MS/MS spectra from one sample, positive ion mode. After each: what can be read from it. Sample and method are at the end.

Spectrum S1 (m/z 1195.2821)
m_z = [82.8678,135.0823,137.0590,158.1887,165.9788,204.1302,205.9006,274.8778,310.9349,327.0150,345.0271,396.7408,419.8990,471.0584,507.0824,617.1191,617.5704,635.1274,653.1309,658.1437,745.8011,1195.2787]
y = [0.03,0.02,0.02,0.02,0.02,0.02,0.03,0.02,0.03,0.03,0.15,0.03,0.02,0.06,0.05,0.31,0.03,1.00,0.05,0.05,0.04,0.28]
Unknown. Elutes at 280 s.

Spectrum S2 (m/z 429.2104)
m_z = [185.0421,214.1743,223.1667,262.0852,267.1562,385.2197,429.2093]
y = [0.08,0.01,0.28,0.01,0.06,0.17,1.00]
Unassigned. Elutes at 293 s.

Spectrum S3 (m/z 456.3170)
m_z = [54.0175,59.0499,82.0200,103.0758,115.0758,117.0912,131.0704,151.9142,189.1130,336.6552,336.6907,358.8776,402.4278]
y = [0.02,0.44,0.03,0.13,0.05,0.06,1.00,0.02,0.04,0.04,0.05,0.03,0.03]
C21H46NO9+; most likely C21H42O9 as [M+NH4]+. No structure assigned. Class: Organooxygen compounds. Elutes at 380 s.
Fragment ions: 59.0499 C3H7O+; 103.0758 C5H11O2+; 115.0758 C6H11O2+; 117.0912 C6H13O2+; 131.0704 C6H11O3+
Possible structures for C21H42O9 [M+NH4]+ (probability): 0.15 CC(O)COC(C)COC(C)COC(C)COC(C)COC(C)COC(C)C(=O)O (in silico); 0.05 CC(O)COC(C)COC(C)COC(C)COC(C)COC(C)COCCC(=O)O; 0.80 something else

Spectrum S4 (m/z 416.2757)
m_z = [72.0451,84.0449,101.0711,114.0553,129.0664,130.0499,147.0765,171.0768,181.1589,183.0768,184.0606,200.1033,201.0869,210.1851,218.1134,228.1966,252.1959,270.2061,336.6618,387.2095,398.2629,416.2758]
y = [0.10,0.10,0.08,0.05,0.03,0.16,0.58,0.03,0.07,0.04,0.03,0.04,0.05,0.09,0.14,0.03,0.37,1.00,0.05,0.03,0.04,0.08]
C20H38N3O6+; most likely C20H37N3O6 as [M+H]+. No structure assigned. Class: Carboxylic acids and derivatives. Elutes at 387 s.
Fragment ions: 72.0451 C3H6NO+; 84.0449 C4H6NO+; 101.0711 C4H9N2O+; 114.0553 C5H8NO2+; 130.0499 C5H8NO3+; 147.0765 C5H11N2O3+; 181.1589 C12H21O+; 201.0869 C8H13N2O4+; 210.1851 C13H24NO+; 218.1134 C8H16N3O4+; 252.1959 C15H26NO2+; 270.2061 C15H28NO3+; 416.2758 C20H38N3O6+ precursor
Possible structures for C20H37N3O6 [M+H]+ (probability): 0.17 CCCCCCCCCC(O)CC(=O)NCCC(=O)NC(CCC(N)=O)C(=O)O (in silico); 0.83 something else

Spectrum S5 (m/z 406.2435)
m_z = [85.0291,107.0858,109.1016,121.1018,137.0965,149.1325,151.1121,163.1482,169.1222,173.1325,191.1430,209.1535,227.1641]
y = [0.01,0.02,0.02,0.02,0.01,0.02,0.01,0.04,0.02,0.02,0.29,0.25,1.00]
C19H36NO8+; most likely C19H32O8 as [M+NH4]+. No structure assigned. Elutes at 278 s.
Fragment ions: 191.1430 C13H19O+; 209.1535 C13H21O2+; 227.1641 C13H23O3+

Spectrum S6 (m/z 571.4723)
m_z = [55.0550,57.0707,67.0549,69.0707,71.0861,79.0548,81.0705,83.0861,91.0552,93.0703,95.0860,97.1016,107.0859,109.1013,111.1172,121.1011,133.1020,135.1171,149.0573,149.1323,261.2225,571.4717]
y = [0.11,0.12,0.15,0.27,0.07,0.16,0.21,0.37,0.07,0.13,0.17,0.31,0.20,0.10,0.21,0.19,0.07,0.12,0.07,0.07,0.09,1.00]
Ion formula C37H63O4+; adduct and structure open. Class: Glycerolipids. Elutes at 387 s.
Fragment ions: 55.0550 C4H7+; 57.0707 C4H9+; 67.0549 C5H7+; 69.0707 C5H9+; 71.0861 C5H11+; 79.0548 C6H7+; 81.0705 C6H9+; 83.0861 C6H11+; 91.0552 C7H7+; 93.0703 C7H9+; 95.0860 C7H11+; 97.1016 C7H13+; 107.0859 C8H11+; 109.1013 C8H13+; 111.1172 C8H15+; 121.1011 C9H13+; 133.1020 C10H13+; 135.1171 C10H15+; 149.1323 C11H17+; 261.2225 C18H29O+; 571.4717 C37H63O4+ precursor

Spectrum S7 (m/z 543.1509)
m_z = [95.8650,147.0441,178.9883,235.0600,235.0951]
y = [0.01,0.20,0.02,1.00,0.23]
No confident match or formula. Elutes at 305 s.

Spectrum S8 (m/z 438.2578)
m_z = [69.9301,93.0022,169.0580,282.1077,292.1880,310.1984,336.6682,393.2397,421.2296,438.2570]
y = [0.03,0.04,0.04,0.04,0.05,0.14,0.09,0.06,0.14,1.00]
C20H37N3NaO6+; most likely C20H37N3O6 as [M+Na]+. No structure assigned. Class: Carboxylic acids and derivatives. Elutes at 389 s.
Fragment ions: 169.0580 C5H10N2NaO3+; 421.2296 C20H34N2NaO6+ (loss of NH3); 438.2570 C20H37N3NaO6+ precursor
Possible structures for C20H37N3O6 [M+Na]+ (probability): 0.19 CCCCCCCCCC(O)CC(=O)NC(C)C(=O)NC(CCC(N)=O)C(=O)O (in silico); 0.81 something else

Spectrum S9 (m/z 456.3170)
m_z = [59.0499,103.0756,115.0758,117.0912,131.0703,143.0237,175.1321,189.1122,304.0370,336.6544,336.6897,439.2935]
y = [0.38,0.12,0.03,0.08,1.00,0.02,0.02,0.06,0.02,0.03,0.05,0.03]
C21H46NO9+; most likely C21H42O9 as [M+NH4]+. No structure assigned. Class: Organooxygen compounds. Elutes at 378 s.
Fragment ions: 59.0499 C3H7O+; 103.0756 C5H11O2+; 117.0912 C6H13O2+; 131.0703 C6H11O3+; 189.1122 C9H17O4+
Possible structures for C21H42O9 [M+NH4]+ (probability): 0.15 CC(O)COC(C)COC(C)COC(C)COC(C)COC(C)COC(C)C(=O)O (in silico); 0.05 CC(O)COC(C)COC(C)COC(C)COC(C)COC(C)COCCC(=O)O; 0.80 something else

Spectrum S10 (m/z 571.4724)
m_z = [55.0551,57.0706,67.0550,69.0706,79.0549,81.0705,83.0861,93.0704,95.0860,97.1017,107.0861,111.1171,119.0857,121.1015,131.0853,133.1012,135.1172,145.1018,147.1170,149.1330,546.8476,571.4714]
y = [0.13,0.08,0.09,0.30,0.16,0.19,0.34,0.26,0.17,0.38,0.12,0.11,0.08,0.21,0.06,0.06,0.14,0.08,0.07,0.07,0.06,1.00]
Ion formula C37H63O4+; adduct and structure open. Class: Glycerolipids. Elutes at 394 s.
Fragment ions: 55.0551 C4H7+; 57.0706 C4H9+; 67.0550 C5H7+; 69.0706 C5H9+; 79.0549 C6H7+; 81.0705 C6H9+; 83.0861 C6H11+; 93.0704 C7H9+; 95.0860 C7H11+; 97.1017 C7H13+; 107.0861 C8H11+; 111.1171 C8H15+; 119.0857 C9H11+; 121.1015 C9H13+; 131.0853 C10H11+; 133.1012 C10H13+; 135.1172 C10H15+; 145.1018 C11H13+; 147.1170 C11H15+; 149.1330 C11H17+; 571.4714 C37H63O4+ precursor

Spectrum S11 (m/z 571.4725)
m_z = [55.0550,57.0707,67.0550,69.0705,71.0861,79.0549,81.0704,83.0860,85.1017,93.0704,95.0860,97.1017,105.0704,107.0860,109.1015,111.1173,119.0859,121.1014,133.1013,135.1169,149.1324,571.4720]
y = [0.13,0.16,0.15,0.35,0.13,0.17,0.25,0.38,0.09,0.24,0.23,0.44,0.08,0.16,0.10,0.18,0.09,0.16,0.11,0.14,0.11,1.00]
Ion formula C37H63O4+; adduct and structure open. Class: Glycerolipids. Elutes at 395 s.
Fragment ions: 55.0550 C4H7+; 57.0707 C4H9+; 67.0550 C5H7+; 69.0705 C5H9+; 71.0861 C5H11+; 79.0549 C6H7+; 81.0704 C6H9+; 83.0860 C6H11+; 85.1017 C6H13+; 93.0704 C7H9+; 95.0860 C7H11+; 97.1017 C7H13+; 105.0704 C8H9+; 107.0860 C8H11+; 109.1015 C8H13+; 111.1173 C8H15+; 119.0859 C9H11+; 121.1014 C9H13+; 133.1013 C10H13+; 135.1169 C10H15+; 149.1324 C11H17+; 571.4720 C37H63O4+ precursor

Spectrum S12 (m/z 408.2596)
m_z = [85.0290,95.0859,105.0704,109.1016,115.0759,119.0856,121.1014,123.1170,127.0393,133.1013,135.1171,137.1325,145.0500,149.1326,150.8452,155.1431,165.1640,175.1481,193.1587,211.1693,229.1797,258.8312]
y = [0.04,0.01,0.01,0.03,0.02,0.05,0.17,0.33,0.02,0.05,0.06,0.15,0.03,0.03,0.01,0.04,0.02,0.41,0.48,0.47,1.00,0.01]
C19H38NO8+; most likely C19H34O8 as [M+NH4]+. No structure assigned. Elutes at 272 s.
Fragment ions: 85.0290 C4H5O2+; 119.0856 C9H11+; 121.1014 C9H13+; 123.1170 C9H15+; 133.1013 C10H13+; 135.1171 C10H15+; 137.1325 C10H17+; 175.1481 C13H19+; 193.1587 C13H21O+; 211.1693 C13H23O2+; 229.1797 C13H25O3+

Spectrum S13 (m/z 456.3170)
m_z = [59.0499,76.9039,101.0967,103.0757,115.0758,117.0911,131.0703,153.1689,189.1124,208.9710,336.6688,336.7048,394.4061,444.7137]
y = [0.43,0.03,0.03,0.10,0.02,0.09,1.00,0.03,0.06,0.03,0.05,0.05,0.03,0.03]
C21H46NO9+; most likely C21H42O9 as [M+NH4]+. No structure assigned. Class: Organooxygen compounds. Elutes at 375 s.
Fragment ions: 59.0499 C3H7O+; 103.0757 C5H11O2+; 117.0911 C6H13O2+; 131.0703 C6H11O3+; 189.1124 C9H17O4+
Possible structures for C21H42O9 [M+NH4]+ (probability): 0.15 CC(O)COC(C)COC(C)COC(C)COC(C)COC(C)COC(C)C(=O)O (in silico); 0.05 CC(O)COC(C)COC(C)COC(C)COC(C)COC(C)COCCC(=O)O; 0.80 something else

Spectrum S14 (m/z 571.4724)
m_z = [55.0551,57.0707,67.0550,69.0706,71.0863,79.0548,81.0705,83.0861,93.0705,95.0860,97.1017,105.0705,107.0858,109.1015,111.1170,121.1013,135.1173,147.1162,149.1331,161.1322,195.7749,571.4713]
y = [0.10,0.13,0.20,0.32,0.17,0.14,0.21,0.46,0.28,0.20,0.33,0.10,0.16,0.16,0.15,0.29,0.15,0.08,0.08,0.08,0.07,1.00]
Ion formula C37H63O4+; adduct and structure open. Class: Glycerolipids. Elutes at 389 s.
Fragment ions: 55.0551 C4H7+; 57.0707 C4H9+; 67.0550 C5H7+; 69.0706 C5H9+; 71.0863 C5H11+; 79.0548 C6H7+; 81.0705 C6H9+; 83.0861 C6H11+; 93.0705 C7H9+; 95.0860 C7H11+; 97.1017 C7H13+; 105.0705 C8H9+; 107.0858 C8H11+; 109.1015 C8H13+; 111.1170 C8H15+; 121.1013 C9H13+; 135.1173 C10H15+; 147.1162 C11H15+; 149.1331 C11H17+; 161.1322 C12H17+; 571.4713 C37H63O4+ precursor

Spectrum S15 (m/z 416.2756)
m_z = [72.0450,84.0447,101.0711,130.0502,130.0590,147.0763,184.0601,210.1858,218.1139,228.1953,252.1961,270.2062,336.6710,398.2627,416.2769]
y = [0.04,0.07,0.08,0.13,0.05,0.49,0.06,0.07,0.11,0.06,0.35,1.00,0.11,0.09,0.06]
C20H38N3O6+; most likely C20H37N3O6 as [M+H]+. No structure assigned. Class: Carboxylic acids and derivatives. Elutes at 390 s.
Fragment ions: 72.0450 C3H6NO+; 84.0447 C4H6NO+; 101.0711 C4H9N2O+; 130.0502 C5H8NO3+; 147.0763 C5H11N2O3+; 184.0601 C8H10NO4+; 210.1858 C13H24NO+; 218.1139 C8H16N3O4+; 228.1953 C13H26NO2+; 252.1961 C15H26NO2+; 270.2062 C15H28NO3+; 416.2769 C20H38N3O6+ precursor
Possible structures for C20H37N3O6 [M+H]+ (probability): 0.17 CCCCCCCCCC(O)CC(=O)NCCC(=O)NC(CCC(N)=O)C(=O)O (in silico); 0.83 something else

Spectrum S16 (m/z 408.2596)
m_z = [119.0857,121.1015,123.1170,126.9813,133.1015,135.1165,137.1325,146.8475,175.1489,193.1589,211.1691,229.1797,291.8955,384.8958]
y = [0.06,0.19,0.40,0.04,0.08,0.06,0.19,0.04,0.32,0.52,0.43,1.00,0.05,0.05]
C19H38NO8+; most likely C19H34O8 as [M+NH4]+. No structure assigned. Elutes at 272 s.
Fragment ions: 119.0857 C9H11+; 121.1015 C9H13+; 123.1170 C9H15+; 133.1015 C10H13+; 135.1165 C10H15+; 137.1325 C10H17+; 175.1489 C13H19+; 193.1589 C13H21O+; 211.1691 C13H23O2+; 229.1797 C13H25O3+

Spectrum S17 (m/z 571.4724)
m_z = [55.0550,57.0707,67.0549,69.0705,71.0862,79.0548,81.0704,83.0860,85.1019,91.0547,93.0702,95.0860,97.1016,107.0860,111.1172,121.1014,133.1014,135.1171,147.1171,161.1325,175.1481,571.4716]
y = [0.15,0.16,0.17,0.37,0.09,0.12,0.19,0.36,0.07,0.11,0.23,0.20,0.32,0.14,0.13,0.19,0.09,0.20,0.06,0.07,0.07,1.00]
Ion formula C37H63O4+; adduct and structure open. Class: Glycerolipids. Elutes at 393 s.
Fragment ions: 55.0550 C4H7+; 57.0707 C4H9+; 67.0549 C5H7+; 69.0705 C5H9+; 71.0862 C5H11+; 79.0548 C6H7+; 81.0704 C6H9+; 83.0860 C6H11+; 85.1019 C6H13+; 91.0547 C7H7+; 93.0702 C7H9+; 95.0860 C7H11+; 97.1016 C7H13+; 107.0860 C8H11+; 111.1172 C8H15+; 121.1014 C9H13+; 133.1014 C10H13+; 135.1171 C10H15+; 147.1171 C11H15+; 161.1325 C12H17+; 175.1481 C13H19+; 571.4716 C37H63O4+ precursor

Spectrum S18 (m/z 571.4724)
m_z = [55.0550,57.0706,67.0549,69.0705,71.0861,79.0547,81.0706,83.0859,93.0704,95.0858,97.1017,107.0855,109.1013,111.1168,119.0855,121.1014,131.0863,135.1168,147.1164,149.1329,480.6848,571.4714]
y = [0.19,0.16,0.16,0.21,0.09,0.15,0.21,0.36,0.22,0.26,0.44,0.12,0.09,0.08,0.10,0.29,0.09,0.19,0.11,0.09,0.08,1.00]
Ion formula C37H63O4+; adduct and structure open. Class: Glycerolipids. Elutes at 381 s.
Fragment ions: 55.0550 C4H7+; 57.0706 C4H9+; 67.0549 C5H7+; 69.0705 C5H9+; 71.0861 C5H11+; 79.0547 C6H7+; 81.0706 C6H9+; 83.0859 C6H11+; 93.0704 C7H9+; 95.0858 C7H11+; 97.1017 C7H13+; 107.0855 C8H11+; 109.1013 C8H13+; 111.1168 C8H15+; 119.0855 C9H11+; 121.1014 C9H13+; 131.0863 C10H11+; 135.1168 C10H15+; 147.1164 C11H15+; 149.1329 C11H17+; 571.4714 C37H63O4+ precursor

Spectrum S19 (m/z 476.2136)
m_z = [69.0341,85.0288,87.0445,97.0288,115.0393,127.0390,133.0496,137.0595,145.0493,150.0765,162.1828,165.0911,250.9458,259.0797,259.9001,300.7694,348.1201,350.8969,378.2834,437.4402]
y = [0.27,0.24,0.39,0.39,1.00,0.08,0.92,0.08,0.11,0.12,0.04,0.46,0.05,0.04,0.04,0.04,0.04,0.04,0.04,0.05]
C21H34NO11+; most likely C21H30O11 as [M+NH4]+. No structure assigned. Class: Organooxygen compounds. Elutes at 292 s.
Fragment ions: 69.0341 C4H5O+; 85.0288 C4H5O2+; 87.0445 C4H7O2+; 97.0288 C5H5O2+; 115.0393 C5H7O3+; 127.0390 C6H7O3+; 133.0496 C5H9O4+; 137.0595 C8H9O2+; 145.0493 C6H9O4+; 150.0765 C5H12NO4+; 165.0911 C10H13O2+
Possible structures for C21H30O11 [M+NH4]+ (probability): 0.50 2-Methoxy-4-allylphenyl 6-O-apio-furanosyl-glucopyranoside, C=CCc1ccc(OC2OC(COC3OCC(O)(CO)C3O)C(O)C(O)C2O)c(OC)c1; 0.04 Gein, C=CCc1ccc(OC2OC(COC3OCC(O)C(O)C3O)C(O)C(O)C2O)c(OC)c1; 0.46 something else

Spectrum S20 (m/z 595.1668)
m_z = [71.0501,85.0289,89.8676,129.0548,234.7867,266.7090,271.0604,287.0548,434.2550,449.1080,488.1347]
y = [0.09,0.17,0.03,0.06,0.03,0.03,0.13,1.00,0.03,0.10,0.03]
Ion formula C27H31O15+; adduct and structure open. Class: Flavonoids. Elutes at 288 s.
Fragment ions: 71.0501 C4H7O+; 85.0289 C4H5O2+; 129.0548 C6H9O3+; 271.0604 C15H11O5+; 287.0548 C15H11O6+; 449.1080 C21H21O11+

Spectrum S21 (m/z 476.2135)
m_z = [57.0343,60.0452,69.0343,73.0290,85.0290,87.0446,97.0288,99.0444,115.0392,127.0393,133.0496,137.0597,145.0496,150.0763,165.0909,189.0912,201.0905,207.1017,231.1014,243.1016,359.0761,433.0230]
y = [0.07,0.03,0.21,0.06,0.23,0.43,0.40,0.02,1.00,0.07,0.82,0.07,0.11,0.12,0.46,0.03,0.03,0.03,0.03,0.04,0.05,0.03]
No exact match. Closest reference: Darendoside A, OCC1OC(OCCc2ccc(O)cc2)C(OC2OCC(O)(CO)C2O)C(O)C1O ([M+NH4]+ 450.1970), shifted by +26.0157 (+C2H2). 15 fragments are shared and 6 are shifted. Ion C21H34NO11+, neutral C21H30O11. Likely change: C2H2 more (two carbons and a double bond). The formula is firmer than the structure. Elutes at 291 s.
Fragment ions: 57.0343 C3H5O+; 60.0452 C2H6NO+; 69.0343 C4H5O+; 73.0290 C3H5O2+; 85.0290 C4H5O2+; 87.0446 C4H7O2+; 97.0288 C5H5O2+; 99.0444 C5H7O2+; 115.0392 C5H7O3+; 127.0393 C6H7O3+; 133.0496 C5H9O4+; 137.0597 C8H9O2+; 145.0496 C6H9O4+; 150.0763 C5H12NO4+; 189.0912 C12H13O2+; 201.0905 C13H13O2+; 231.1014 C14H15O3+; 243.1016 C15H15O3+

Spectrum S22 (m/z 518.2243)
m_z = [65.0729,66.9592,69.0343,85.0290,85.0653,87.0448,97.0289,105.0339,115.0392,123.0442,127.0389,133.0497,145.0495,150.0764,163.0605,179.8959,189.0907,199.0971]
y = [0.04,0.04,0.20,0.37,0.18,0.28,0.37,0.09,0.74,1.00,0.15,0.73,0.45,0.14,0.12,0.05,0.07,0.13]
C23H36NO12+; most likely C23H32O12 as [M+NH4]+. No structure assigned. Elutes at 306 s.
Fragment ions: 69.0343 C4H5O+; 85.0290 C4H5O2+; 85.0653 C5H9O+; 87.0448 C4H7O2+; 97.0289 C5H5O2+; 105.0339 C7H5O+; 115.0392 C5H7O3+; 123.0442 C7H7O2+; 127.0389 C6H7O3+; 133.0497 C5H9O4+; 145.0495 C6H9O4+; 150.0764 C5H12NO4+; 163.0605 C6H11O5+; 189.0907 C12H13O2+; 199.0971 C10H15O4+

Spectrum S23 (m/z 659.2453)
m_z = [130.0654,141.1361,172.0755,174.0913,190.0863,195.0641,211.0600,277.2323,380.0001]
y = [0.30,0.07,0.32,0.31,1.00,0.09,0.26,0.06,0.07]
Unassigned. Elutes at 294 s.

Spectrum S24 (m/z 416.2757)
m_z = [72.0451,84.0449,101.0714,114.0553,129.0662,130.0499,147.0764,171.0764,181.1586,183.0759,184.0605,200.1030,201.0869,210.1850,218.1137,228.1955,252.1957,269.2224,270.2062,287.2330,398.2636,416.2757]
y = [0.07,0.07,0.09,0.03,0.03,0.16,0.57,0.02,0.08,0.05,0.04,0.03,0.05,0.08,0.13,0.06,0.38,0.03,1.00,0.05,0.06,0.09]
C20H38N3O6+; most likely C20H37N3O6 as [M+H]+. No structure assigned. Class: Carboxylic acids and derivatives. Elutes at 389 s.
Fragment ions: 72.0451 C3H6NO+; 84.0449 C4H6NO+; 101.0714 C4H9N2O+; 130.0499 C5H8NO3+; 147.0764 C5H11N2O3+; 181.1586 C12H21O+; 183.0759 C8H11N2O3+; 184.0605 C8H10NO4+; 201.0869 C8H13N2O4+; 210.1850 C13H24NO+; 218.1137 C8H16N3O4+; 228.1955 C13H26NO2+; 252.1957 C15H26NO2+; 270.2062 C15H28NO3+; 287.2330 C15H31N2O3+; 398.2636 C20H36N3O5+ (loss of H2O); 416.2757 C20H38N3O6+ precursor
Possible structures for C20H37N3O6 [M+H]+ (probability): 0.17 CCCCCCCCCC(O)CC(=O)NCCC(=O)NC(CCC(N)=O)C(=O)O (in silico); 0.83 something else

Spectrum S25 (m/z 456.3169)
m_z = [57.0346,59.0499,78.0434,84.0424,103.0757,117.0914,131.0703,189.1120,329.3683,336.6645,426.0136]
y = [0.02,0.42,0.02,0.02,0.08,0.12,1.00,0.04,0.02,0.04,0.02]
C21H46NO9+; most likely C21H42O9 as [M+NH4]+. No structure assigned. Class: Organooxygen compounds. Elutes at 377 s.
Fragment ions: 59.0499 C3H7O+; 103.0757 C5H11O2+; 117.0914 C6H13O2+; 131.0703 C6H11O3+; 189.1120 C9H17O4+
Possible structures for C21H42O9 [M+NH4]+ (probability): 0.15 CC(O)COC(C)COC(C)COC(C)COC(C)COC(C)COC(C)C(=O)O (in silico); 0.05 CC(O)COC(C)COC(C)COC(C)COC(C)COC(C)COCCC(=O)O; 0.80 something else

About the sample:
Organism or sample type: Adansonia grandidieri
MS platform: Orbitrap Fusion
Study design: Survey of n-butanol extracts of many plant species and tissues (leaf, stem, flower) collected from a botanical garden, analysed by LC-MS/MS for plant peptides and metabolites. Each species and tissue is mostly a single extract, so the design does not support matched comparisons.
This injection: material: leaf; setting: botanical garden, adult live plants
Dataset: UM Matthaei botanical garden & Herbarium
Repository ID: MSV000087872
